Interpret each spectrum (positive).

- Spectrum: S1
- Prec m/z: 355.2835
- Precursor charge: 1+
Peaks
> Peak: 95.0855 / 13 C7H11+
> Peak: 109.1012 / 12 C8H13+
> Peak: 121.1012 / 11 C9H13+
> Peak: 135.1168 / 11 C10H15+
> Peak: 149.1324 / 11 C11H17+
> Peak: 219.2105 / 29 C16H27+
> Peak: 237.2210 / 35 C16H29O+
> Peak: 247.2053 / 10
> Peak: 265.2161 / 27 C17H29O2+ (C4H10O2 lost)
> Peak: 283.2266 / 82 C17H31O3+ (C4H8O lost)
> Peak: 301.2372 / 100 C17H33O4+ (C4H6 lost)
> Peak: 310.3103 / 13
> Peak: 337.2735 / 18 C21H37O3+ (H2O lost)
> Peak: 355.2840 / 52 precursor
$$$$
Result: The ion is C21H39O4+. RT = 1659 s.
Ranked candidates for C21H38O4 [M+H]+: 1,6-dioxacyclotricosane-7,23-dione, O=C1CCCCCCCCCCCCCCCC(=O)OCCCCO1, p=0.25; other, p=0.75

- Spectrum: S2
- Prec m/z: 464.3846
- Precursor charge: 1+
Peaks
> Peak: 124.9998 / 23 C2H6O4P+
> Peak: 184.0732 / 22 C5H15NO4P+
> Peak: 464.3860 / 100 precursor
$$$$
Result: The ion is C25H55NO4P+. RT = 1680 s

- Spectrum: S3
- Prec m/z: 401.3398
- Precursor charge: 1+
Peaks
> Peak: 95.0856 / 8 C7H11+
> Peak: 175.1116 / 11 C12H15O+
> Peak: 177.1273 / 5 C12H17O+
> Peak: 365.3202 / 8 C27H41+ (2 H2O lost)
> Peak: 383.3305 / 100 C27H43O+ (H2O lost)
> Peak: 401.3409 / 49 precursor
$$$$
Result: The ion is C27H45O2+. Likely class: Steroids and steroid derivatives. RT = 1699 s

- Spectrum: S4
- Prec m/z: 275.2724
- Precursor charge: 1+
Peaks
> Peak: 93.0699 / 3 C7H9+
> Peak: 95.0856 / 6 C7H11+
> Peak: 107.0856 / 5 C8H11+
> Peak: 109.1012 / 5 C8H13+
> Peak: 121.1012 / 13 C9H13+
> Peak: 123.1168 / 3 C9H15+
> Peak: 135.1168 / 19 C10H15+
> Peak: 149.1324 / 16 C11H17+
> Peak: 163.1480 / 9 C12H19+
> Peak: 177.1637 / 6 C13H21+ (C7H14 lost)
> Peak: 191.1793 / 5 C14H23+ (C6H12 lost)
> Peak: 205.1950 / 4 C15H25+ (C5H10 lost)
> Peak: 219.2106 / 4 C16H27+ (C4H8 lost)
> Peak: 275.2733 / 100 precursor
$$$$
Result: The ion is C20H35+. Likely class: Unsaturated hydrocarbons. RT = 1755 s

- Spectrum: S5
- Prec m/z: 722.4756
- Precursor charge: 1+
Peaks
> Peak: 313.1934 / 7 C17H30O3P+
> Peak: 438.1411 / 10
> Peak: 456.1303 / 16
> Peak: 573.3905 / 13 C31H58O7P+
> Peak: 581.4591 / 100 C38H61O4+
> Peak: 624.4387 / 18 C35H63NO6P+ (C5H6O2 lost)
> Peak: 625.4407 / 6
> Peak: 704.4286 / 6
$$$$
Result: [M+H]+ of PE 35:6, C40H68NO8P (rule-based lipid annotation). RT = 1864 s

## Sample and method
Sample origin: Mus musculus
MS platform: LTQ Orbitrap Velos
Study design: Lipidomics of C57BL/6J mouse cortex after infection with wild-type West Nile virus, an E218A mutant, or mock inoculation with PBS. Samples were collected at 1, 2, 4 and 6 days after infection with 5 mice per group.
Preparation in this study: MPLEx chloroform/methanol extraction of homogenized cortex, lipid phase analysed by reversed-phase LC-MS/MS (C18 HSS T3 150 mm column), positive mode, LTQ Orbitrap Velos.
Strain: C57BL/6J
Method: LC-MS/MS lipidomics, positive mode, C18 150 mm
Treatment: West Nile virus E218A mutant
Extract: MPLEx chloroform/methanol, lipid phase
Material: brain cortex
Time: 2 days
Study: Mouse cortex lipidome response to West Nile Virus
